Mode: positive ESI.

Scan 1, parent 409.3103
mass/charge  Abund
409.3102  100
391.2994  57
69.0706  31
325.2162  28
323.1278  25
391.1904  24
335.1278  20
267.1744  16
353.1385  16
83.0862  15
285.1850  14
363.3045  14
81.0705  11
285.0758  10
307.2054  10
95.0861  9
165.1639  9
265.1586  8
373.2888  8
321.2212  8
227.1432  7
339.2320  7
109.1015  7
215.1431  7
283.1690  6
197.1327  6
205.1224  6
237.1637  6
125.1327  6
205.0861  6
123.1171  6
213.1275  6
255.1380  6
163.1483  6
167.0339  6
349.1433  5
The ion is C28H41O2+. Confidence 0.93. Retention 48.2 min.
Fragment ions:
- 69.0706 C5H9+
- 81.0705 C6H9+
- 83.0862 C6H11+
- 95.0861 C7H11+
- 109.1015 C8H13+
- 123.1171 C9H15+
- 125.1327 C9H17+
- 163.1483 C12H19+
- 165.1639 C12H21+
- 197.1327 C15H17+
- 205.1224 C13H17O2+
- 213.1275 C15H17O+
- 215.1431 C15H19O+
- 227.1432 C16H19O+
- 237.1637 C18H21+
- 255.1380 C17H19O2+
- 265.1586 C19H21O+
- 267.1744 C19H23O+
- 283.1690 C19H23O2+
- 285.1850 C19H25O2+
- 307.2054 C22H27O+
- 321.2212 C23H29O+ loss of C5H12O
- 325.2162 C22H29O2+ loss of C6H12
- 339.2320 C23H31O2+ loss of C5H10
- 363.3045 C27H39+ loss of CH2O2
- 373.2888 C28H37+ loss of 2 H2O
- 391.2994 C28H39O+ loss of H2O
- 409.3102 C28H41O2+ precursor

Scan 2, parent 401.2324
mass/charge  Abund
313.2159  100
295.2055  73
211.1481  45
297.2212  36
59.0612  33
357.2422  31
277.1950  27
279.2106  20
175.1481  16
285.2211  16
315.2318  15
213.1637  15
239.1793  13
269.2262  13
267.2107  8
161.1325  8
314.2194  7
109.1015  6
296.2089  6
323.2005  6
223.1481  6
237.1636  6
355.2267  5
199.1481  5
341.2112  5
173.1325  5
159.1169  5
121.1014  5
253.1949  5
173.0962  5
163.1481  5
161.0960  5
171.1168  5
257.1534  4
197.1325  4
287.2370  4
The ion is C24H33O5+. Likely class: Steroids and steroid derivatives. Confidence 1.00. Retention 48.4 min.
Fragment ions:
- 109.1015 C8H13+
- 121.1014 C9H13+
- 159.1169 C12H15+
- 161.0960 C11H13O+
- 161.1325 C12H17+
- 163.1481 C12H19+
- 171.1168 C13H15+
- 173.0962 C12H13O+
- 173.1325 C13H17+
- 175.1481 C13H19+
- 197.1325 C15H17+
- 199.1481 C15H19+
- 211.1481 C16H19+
- 213.1637 C16H21+
- 223.1481 C17H19+
- 237.1636 C18H21+
- 239.1793 C18H23+
- 253.1949 C19H25+
- 257.1534 C17H21O2+
- 267.2107 C20H27+
- 269.2262 C20H29+
- 277.1950 C21H25+
- 279.2106 C21H27+
- 285.2211 C20H29O+
- 287.2370 C20H31O+
- 295.2055 C21H27O+
- 297.2212 C21H29O+
- 313.2159 C21H29O2+ loss of C3H4O3
- 315.2318 C21H31O2+ loss of C3H2O3
- 323.2005 C22H27O2+ loss of C2H6O3
- 341.2112 C22H29O3+ loss of C2H4O2
- 355.2267 C23H31O3+ loss of CH2O2
- 357.2422 C23H33O3+ loss of CO2

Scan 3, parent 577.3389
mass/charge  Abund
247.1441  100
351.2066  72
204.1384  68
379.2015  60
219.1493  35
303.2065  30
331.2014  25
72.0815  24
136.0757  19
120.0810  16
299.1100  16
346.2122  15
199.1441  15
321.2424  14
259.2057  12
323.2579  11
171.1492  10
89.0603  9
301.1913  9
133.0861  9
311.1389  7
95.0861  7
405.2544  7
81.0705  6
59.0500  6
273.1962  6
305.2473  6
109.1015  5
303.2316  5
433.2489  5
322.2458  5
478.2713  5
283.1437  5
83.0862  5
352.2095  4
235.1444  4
Likely formula C33H44N4O5 ([M+H]+, ion C33H45N4O5+). Confidence 0.99. Retention 48.5 min.
Possible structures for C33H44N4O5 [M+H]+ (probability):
- 0.10 CC(C)=CCOc1ccc(CC2NC(=O)C(C(C)C)NC(=O)C(C(C)C)NC(=O)C(Cc3ccccc3)NC2=O)cc1 (in silico)
- 0.04 CC(C)=CCOc1ccc(CC2NC(=O)C(Cc3ccccc3)NC(=O)C(C(C)C)NC(=O)C(C(C)C)NC2=O)cc1 (in silico)
- 0.86 not listed
Fragment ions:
- 59.0500 C3H7O+
- 72.0815 C4H10N+
- 81.0705 C6H9+
- 83.0862 C6H11+
- 95.0861 C7H11+
- 109.1015 C8H13+
- 120.0810 C8H10N+
- 136.0757 C8H10NO+
- 171.1492 C9H19N2O+
- 199.1441 C10H19N2O2+
- 204.1384 C13H18NO+
- 219.1493 C13H19N2O+
- 235.1444 C13H19N2O2+
- 247.1441 C14H19N2O2+
- 259.2057 C18H27O+
- 273.1962 C17H25N2O+
- 301.1913 C18H25N2O2+
- 303.2065 C18H27N2O2+
- 311.1389 C18H19N2O3+
- 321.2424 C20H33O3+
- 331.2014 C19H27N2O3+
- 346.2122 C19H28N3O3+
- 351.2066 C22H27N2O2+
- 379.2015 C23H27N2O3+
- 405.2544 C26H33N2O2+
- 433.2489 C27H33N2O3+
- 478.2713 C28H36N3O4+ loss of C5H9NO

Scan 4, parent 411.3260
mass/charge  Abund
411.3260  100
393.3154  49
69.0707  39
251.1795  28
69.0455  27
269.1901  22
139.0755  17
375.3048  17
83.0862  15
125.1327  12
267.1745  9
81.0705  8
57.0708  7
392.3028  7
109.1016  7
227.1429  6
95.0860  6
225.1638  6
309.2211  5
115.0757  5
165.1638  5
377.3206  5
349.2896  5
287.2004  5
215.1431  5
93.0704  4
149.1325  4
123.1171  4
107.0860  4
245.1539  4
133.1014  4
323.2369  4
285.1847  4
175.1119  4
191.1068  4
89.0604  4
The ion is C28H43O2+. Confidence 0.99. Retention 48.5 min.
Fragment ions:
- 57.0708 C4H9+
- 69.0707 C5H9+
- 81.0705 C6H9+
- 83.0862 C6H11+
- 93.0704 C7H9+
- 95.0860 C7H11+
- 107.0860 C8H11+
- 109.1016 C8H13+
- 115.0757 C6H11O2+
- 123.1171 C9H15+
- 125.1327 C9H17+
- 133.1014 C10H13+
- 139.0755 C8H11O2+
- 149.1325 C11H17+
- 165.1638 C12H21+
- 175.1119 C12H15O+
- 191.1068 C12H15O2+
- 215.1431 C15H19O+
- 225.1638 C17H21+
- 227.1429 C16H19O+
- 245.1539 C16H21O2+
- 251.1795 C19H23+
- 267.1745 C19H23O+
- 269.1901 C19H25O+
- 285.1847 C19H25O2+
- 287.2004 C19H27O2+
- 309.2211 C22H29O+
- 323.2369 C23H31O+ loss of C5H12O
- 349.2896 C26H37+ loss of C2H6O2
- 375.3048 C28H39+ loss of 2 H2O
- 393.3154 C28H41O+ loss of H2O
- 411.3260 C28H43O2+ precursor

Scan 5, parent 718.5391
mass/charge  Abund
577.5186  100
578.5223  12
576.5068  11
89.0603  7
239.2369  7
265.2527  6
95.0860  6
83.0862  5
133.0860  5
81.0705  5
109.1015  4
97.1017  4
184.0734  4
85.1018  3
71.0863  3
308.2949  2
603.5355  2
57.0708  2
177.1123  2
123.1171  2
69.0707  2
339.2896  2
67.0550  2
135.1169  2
phosphatidylethanolamine; PE 34:1; C39H76NO8P; [M+H]+. Sum composition; the individual chains are not resolved. Retention 48.6 min.
Fragment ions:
- 81.0705 C6H9+
- 83.0862 C6H11+
- 95.0860 C7H11+
- 109.1015 C8H13+
- 239.2369 C16H31O+
- 265.2527 C18H33O+
- 577.5186 C37H69O4+

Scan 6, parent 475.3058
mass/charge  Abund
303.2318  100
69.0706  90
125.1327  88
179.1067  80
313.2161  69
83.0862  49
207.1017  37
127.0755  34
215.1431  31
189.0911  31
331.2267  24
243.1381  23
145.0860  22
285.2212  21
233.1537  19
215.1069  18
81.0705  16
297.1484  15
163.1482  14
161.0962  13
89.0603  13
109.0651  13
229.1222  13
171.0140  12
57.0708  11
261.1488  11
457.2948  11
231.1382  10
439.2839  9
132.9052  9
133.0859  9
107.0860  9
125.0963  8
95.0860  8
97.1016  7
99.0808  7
The ion is C28H43O6+. Confidence 0.94. Retention 48.6 min.
Fragment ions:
- 57.0708 C4H9+
- 69.0706 C5H9+
- 81.0705 C6H9+
- 83.0862 C6H11+
- 95.0860 C7H11+
- 97.1016 C7H13+
- 99.0808 C6H11O+
- 107.0860 C8H11+
- 109.0651 C7H9O+
- 125.0963 C8H13O+
- 125.1327 C9H17+
- 127.0755 C7H11O2+
- 145.0860 C7H13O3+
- 161.0962 C11H13O+
- 163.1482 C12H19+
- 179.1067 C11H15O2+
- 189.0911 C12H13O2+
- 207.1017 C12H15O3+
- 215.1069 C14H15O2+
- 215.1431 C15H19O+
- 229.1222 C15H17O2+
- 231.1382 C15H19O2+
- 233.1537 C15H21O2+
- 243.1381 C16H19O2+
- 261.1488 C16H21O3+
- 285.2212 C20H29O+
- 303.2318 C20H31O2+
- 313.2161 C21H29O2+
- 331.2267 C21H31O3+
- 439.2839 C28H39O4+ loss of 2 H2O
- 457.2948 C28H41O5+ loss of H2O

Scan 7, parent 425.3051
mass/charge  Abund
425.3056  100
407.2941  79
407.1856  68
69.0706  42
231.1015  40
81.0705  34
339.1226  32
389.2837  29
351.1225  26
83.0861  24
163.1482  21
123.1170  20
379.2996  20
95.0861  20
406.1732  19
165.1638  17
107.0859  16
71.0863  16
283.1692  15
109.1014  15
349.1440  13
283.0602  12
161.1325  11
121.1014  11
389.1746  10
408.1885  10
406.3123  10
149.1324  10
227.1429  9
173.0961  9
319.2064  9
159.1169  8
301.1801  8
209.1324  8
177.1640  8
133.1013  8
The ion is C28H41O3+. Confidence 0.97. Retention 48.7 min.
Fragment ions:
- 69.0706 C5H9+
- 71.0863 C5H11+
- 81.0705 C6H9+
- 83.0861 C6H11+
- 95.0861 C7H11+
- 107.0859 C8H11+
- 109.1014 C8H13+
- 121.1014 C9H13+
- 123.1170 C9H15+
- 133.1013 C10H13+
- 149.1324 C11H17+
- 159.1169 C12H15+
- 161.1325 C12H17+
- 163.1482 C12H19+
- 165.1638 C12H21+
- 173.0961 C12H13O+
- 177.1640 C13H21+
- 209.1324 C16H17+
- 227.1429 C16H19O+
- 231.1015 C14H15O3+
- 283.1692 C19H23O2+
- 301.1801 C19H25O3+
- 379.2996 C27H39O+ loss of CH2O2
- 389.2837 C28H37O+ loss of 2 H2O
- 407.2941 C28H39O2+ loss of H2O
- 425.3056 C28H41O3+ precursor

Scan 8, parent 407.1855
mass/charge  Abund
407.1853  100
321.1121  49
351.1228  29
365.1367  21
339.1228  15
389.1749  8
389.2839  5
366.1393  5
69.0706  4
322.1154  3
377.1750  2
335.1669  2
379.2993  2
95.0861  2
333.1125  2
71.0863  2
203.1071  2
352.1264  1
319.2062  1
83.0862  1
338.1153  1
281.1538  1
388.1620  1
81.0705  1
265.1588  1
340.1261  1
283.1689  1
Likely formula C25H26O5 ([M+H]+, ion C25H27O5+). Confidence 0.92. Retention 48.9 min.
Possible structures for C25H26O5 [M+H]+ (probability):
- 0.09 Shamixanthone, C=C(C)C1COc2c(C)cc3oc4c(CC=C(C)C)ccc(O)c4c(=O)c3c2C1O
- 0.03 CC(C)=CCc1cc2c(cc1O)OCC1(O)c3cc4c(cc3OC21)C=CC(C)(C)O4
- 0.88 not listed
Fragment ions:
- 69.0706 C5H9+
- 321.1121 C20H17O4+ loss of C5H10O
- 339.1228 C20H19O5+ loss of C5H8
- 351.1228 C21H19O5+ loss of C4H8
- 377.1750 C24H25O4+ loss of CH2O
- 389.1749 C25H25O4+ loss of H2O
- 407.1853 C25H27O5+ precursor

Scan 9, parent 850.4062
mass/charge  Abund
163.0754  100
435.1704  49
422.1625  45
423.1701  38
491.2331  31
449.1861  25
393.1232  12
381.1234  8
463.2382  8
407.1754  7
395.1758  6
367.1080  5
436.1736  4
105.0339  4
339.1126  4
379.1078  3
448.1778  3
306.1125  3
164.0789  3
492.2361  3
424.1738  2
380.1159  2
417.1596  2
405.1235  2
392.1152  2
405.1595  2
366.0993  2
Not annotated. Retention 48.9 min.

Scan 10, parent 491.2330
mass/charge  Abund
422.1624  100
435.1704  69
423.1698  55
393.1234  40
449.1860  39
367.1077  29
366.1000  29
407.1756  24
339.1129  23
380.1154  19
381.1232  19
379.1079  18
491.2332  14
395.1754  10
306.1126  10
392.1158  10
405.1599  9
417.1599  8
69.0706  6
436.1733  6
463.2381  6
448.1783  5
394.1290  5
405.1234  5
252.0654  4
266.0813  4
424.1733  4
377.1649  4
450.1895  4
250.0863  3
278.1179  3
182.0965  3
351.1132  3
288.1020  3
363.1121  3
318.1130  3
The ion is C32H31N2O3+. Likely class: Prenol lipids. Confidence 0.99. Retention 49.0 min.
Fragment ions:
- 69.0706 C5H9+
- 252.0654 C15H10NO3+
- 266.0813 C16H12NO3+
- 306.1126 C19H16NO3+
- 339.1129 C22H15N2O2+
- 366.1000 C23H14N2O3+•
- 367.1077 C23H15N2O3+
- 379.1079 C24H15N2O3+
- 380.1154 C24H16N2O3+•
- 381.1232 C24H17N2O3+
- 393.1234 C25H17N2O3+ loss of C7H14
- 395.1754 C26H23N2O2+ loss of C6H8O
- 405.1234 C26H17N2O3+ loss of C6H14
- 405.1599 C27H21N2O2+ loss of C5H10O
- 407.1756 C27H23N2O2+ loss of C5H8O
- 417.1599 C28H21N2O2+ loss of C4H10O
- 422.1624 C27H22N2O3+•
- 423.1698 C27H23N2O3+ loss of C5H8
- 435.1704 C28H23N2O3+ loss of C4H8
- 449.1860 C29H25N2O3+ loss of C3H6
- 463.2381 C31H31N2O2+ loss of CO
- 491.2332 C32H31N2O3+ precursor

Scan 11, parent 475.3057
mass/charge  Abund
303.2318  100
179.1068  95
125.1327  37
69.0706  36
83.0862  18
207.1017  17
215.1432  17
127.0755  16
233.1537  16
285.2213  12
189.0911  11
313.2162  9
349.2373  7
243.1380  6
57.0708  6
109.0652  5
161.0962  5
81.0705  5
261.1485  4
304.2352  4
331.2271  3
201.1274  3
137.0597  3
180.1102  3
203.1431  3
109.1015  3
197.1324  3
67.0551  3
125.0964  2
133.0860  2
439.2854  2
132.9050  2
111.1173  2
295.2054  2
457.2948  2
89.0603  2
The ion is C28H43O6+. Confidence 0.94. Retention 49.0 min.
Fragment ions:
- 57.0708 C4H9+
- 69.0706 C5H9+
- 81.0705 C6H9+
- 83.0862 C6H11+
- 109.0652 C7H9O+
- 125.1327 C9H17+
- 127.0755 C7H11O2+
- 161.0962 C11H13O+
- 179.1068 C11H15O2+
- 189.0911 C12H13O2+
- 207.1017 C12H15O3+
- 215.1432 C15H19O+
- 233.1537 C15H21O2+
- 243.1380 C16H19O2+
- 261.1485 C16H21O3+
- 285.2213 C20H29O+
- 303.2318 C20H31O2+
- 313.2162 C21H29O2+
- 349.2373 C21H33O4+

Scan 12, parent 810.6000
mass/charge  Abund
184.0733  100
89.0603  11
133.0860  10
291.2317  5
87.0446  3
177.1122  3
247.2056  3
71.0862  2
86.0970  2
Fragments are those of a phosphatidylcholine. Mass fits PC 38:4, C46H84NO8P, as [M+H]+. Retention 49.1 min.
Fragment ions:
- 184.0733 C5H15NO4P+
- 291.2317 C19H31O2+

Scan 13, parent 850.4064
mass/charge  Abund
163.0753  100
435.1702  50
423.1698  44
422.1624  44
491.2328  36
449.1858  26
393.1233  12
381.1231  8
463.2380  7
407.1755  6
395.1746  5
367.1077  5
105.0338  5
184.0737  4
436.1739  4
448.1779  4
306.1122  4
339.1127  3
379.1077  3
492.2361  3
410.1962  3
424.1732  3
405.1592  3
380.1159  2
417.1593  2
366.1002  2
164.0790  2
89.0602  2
No annotation. Retention 49.2 min.

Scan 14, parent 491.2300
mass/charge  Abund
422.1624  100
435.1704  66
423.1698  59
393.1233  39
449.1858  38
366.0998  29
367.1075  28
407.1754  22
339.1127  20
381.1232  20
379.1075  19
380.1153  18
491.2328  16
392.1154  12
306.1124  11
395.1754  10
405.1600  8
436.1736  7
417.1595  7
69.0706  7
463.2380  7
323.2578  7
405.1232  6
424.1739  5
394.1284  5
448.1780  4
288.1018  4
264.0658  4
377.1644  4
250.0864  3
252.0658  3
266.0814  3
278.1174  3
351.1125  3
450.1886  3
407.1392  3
The ion is C32H31N2O3+. Likely class: Prenol lipids. Confidence 0.99. Retention 49.8 min.
Fragment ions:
- 69.0706 C5H9+
- 306.1124 C19H16NO3+
- 339.1127 C22H15N2O2+
- 366.0998 C23H14N2O3+•
- 367.1075 C23H15N2O3+
- 379.1075 C24H15N2O3+
- 380.1153 C24H16N2O3+•
- 381.1232 C24H17N2O3+
- 392.1154 C25H16N2O3+•
- 393.1233 C25H17N2O3+ loss of C7H14
- 395.1754 C26H23N2O2+ loss of C6H8O
- 405.1232 C26H17N2O3+ loss of C6H14
- 405.1600 C27H21N2O2+ loss of C5H10O
- 407.1754 C27H23N2O2+ loss of C5H8O
- 417.1595 C28H21N2O2+ loss of C4H10O
- 422.1624 C27H22N2O3+•
- 423.1698 C27H23N2O3+ loss of C5H8
- 435.1704 C28H23N2O3+ loss of C4H8
- 449.1858 C29H25N2O3+ loss of C3H6
- 463.2380 C31H31N2O2+ loss of CO
- 491.2328 C32H31N2O3+ precursor

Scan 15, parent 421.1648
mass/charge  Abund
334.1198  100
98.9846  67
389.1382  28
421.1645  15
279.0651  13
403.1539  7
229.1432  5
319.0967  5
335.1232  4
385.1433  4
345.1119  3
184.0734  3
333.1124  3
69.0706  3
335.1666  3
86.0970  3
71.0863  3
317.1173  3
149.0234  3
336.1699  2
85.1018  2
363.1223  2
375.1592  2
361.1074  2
Likely formula C25H24O6 ([M+H]+, ion C25H25O6+). Confidence 0.94. Retention 50.0 min.
Fragment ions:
- 279.0651 C17H11O4+
- 319.0967 C20H15O4+
- 334.1198 C21H18O4+•
- 385.1433 C25H21O4+ loss of 2 H2O
- 389.1382 C24H21O5+ loss of CH4O
- 403.1539 C25H23O5+ loss of H2O
- 421.1645 C25H25O6+ precursor

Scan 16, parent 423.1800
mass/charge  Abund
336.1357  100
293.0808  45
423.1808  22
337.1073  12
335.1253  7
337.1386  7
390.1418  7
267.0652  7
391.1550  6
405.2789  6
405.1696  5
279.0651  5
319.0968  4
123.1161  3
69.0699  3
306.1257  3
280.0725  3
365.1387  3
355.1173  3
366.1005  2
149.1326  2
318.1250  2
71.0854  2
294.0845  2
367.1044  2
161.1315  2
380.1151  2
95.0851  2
Likely formula C25H26O6 ([M+H]+, ion C25H27O6+). Likely class: Benzopyrans. Confidence 0.97. Retention 50.3 min.
Fragment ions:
- 267.0652 C16H11O4+
- 279.0651 C17H11O4+
- 293.0808 C18H13O4+
- 336.1357 C21H20O4+•
- 337.1073 C20H17O5+ loss of C5H10O
- 391.1550 C24H23O5+ loss of CH4O
- 405.1696 C25H25O5+ loss of H2O
- 423.1808 C25H27O6+ precursor

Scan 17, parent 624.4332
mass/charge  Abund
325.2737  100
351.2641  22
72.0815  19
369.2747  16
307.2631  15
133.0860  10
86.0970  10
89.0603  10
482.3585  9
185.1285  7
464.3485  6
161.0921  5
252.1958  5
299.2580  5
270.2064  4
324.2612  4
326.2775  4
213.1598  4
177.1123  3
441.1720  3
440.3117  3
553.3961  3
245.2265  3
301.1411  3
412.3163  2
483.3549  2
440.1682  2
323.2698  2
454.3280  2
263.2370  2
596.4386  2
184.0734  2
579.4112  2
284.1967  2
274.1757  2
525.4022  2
Likely formula C32H57N5O7 ([M+H]+, ion C32H58N5O7+). Likely class: Peptidomimetics. Confidence 0.95. Retention 50.6 min.
Possible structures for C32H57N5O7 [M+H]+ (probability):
- 0.24 emericellamide F, CCCCCCCCC(C)C1CC(=O)NCC(=O)NC(C(C)C)C(=O)NC(CC(C)C)C(=O)NC(C)C(=O)NC(C)C(=O)O1
- 0.11 emericellamide E, CCCCCCCCCC1OC(=O)C(C)NC(=O)C(C)NC(=O)C(CC(C)C)NC(=O)C(C(C)C)NC(=O)CNC(=O)C1C
- 0.65 not listed
Fragment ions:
- 72.0815 C4H10N+
- 86.0970 C5H12N+
- 161.0921 C6H13N2O3+
- 185.1285 C9H17N2O2+
- 252.1958 C15H26NO2+
- 270.2064 C15H28NO3+
- 324.2612 C13H34N5O4+
- 464.3485 C26H46N3O4+
- 482.3585 C26H48N3O5+

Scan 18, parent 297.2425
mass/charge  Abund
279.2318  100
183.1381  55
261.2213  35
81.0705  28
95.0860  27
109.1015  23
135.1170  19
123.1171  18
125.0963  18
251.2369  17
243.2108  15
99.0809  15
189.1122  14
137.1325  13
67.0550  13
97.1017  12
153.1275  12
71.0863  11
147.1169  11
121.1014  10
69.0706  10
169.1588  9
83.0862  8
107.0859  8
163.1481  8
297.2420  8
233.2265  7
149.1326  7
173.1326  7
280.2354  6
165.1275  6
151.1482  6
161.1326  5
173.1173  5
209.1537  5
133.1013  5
The ion is C18H33O3+. Possibly formed in the source. Confidence 1.00. Retention 50.7 min.
Fragment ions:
- 67.0550 C5H7+
- 69.0706 C5H9+
- 71.0863 C5H11+
- 81.0705 C6H9+
- 83.0862 C6H11+
- 95.0860 C7H11+
- 97.1017 C7H13+
- 99.0809 C6H11O+
- 107.0859 C8H11+
- 109.1015 C8H13+
- 121.1014 C9H13+
- 123.1171 C9H15+
- 125.0963 C8H13O+
- 133.1013 C10H13+
- 135.1170 C10H15+
- 137.1325 C10H17+
- 147.1169 C11H15+
- 149.1326 C11H17+
- 151.1482 C11H19+
- 153.1275 C10H17O+
- 161.1326 C12H17+
- 163.1481 C12H19+
- 165.1275 C11H17O+
- 169.1588 C11H21O+
- 173.1173 C9H17O3+
- 183.1381 C11H19O2+
- 209.1537 C13H21O2+ loss of C5H12O
- 233.2265 C17H29+ loss of CH2O2 + H2O
- 243.2108 C18H27+ loss of 3 H2O
- 251.2369 C17H31O+ loss of CH2O2
- 261.2213 C18H29O+ loss of 2 H2O
- 279.2318 C18H31O2+ loss of H2O
- 297.2420 C18H33O3+ precursor

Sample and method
Species: Aspergillus nidulans
Instrument: Q Exactive
Preparation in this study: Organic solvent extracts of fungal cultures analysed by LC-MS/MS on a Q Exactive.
Strain: FGSC A4
Genotype: wild type
Extract: organic solvent extract
Dataset: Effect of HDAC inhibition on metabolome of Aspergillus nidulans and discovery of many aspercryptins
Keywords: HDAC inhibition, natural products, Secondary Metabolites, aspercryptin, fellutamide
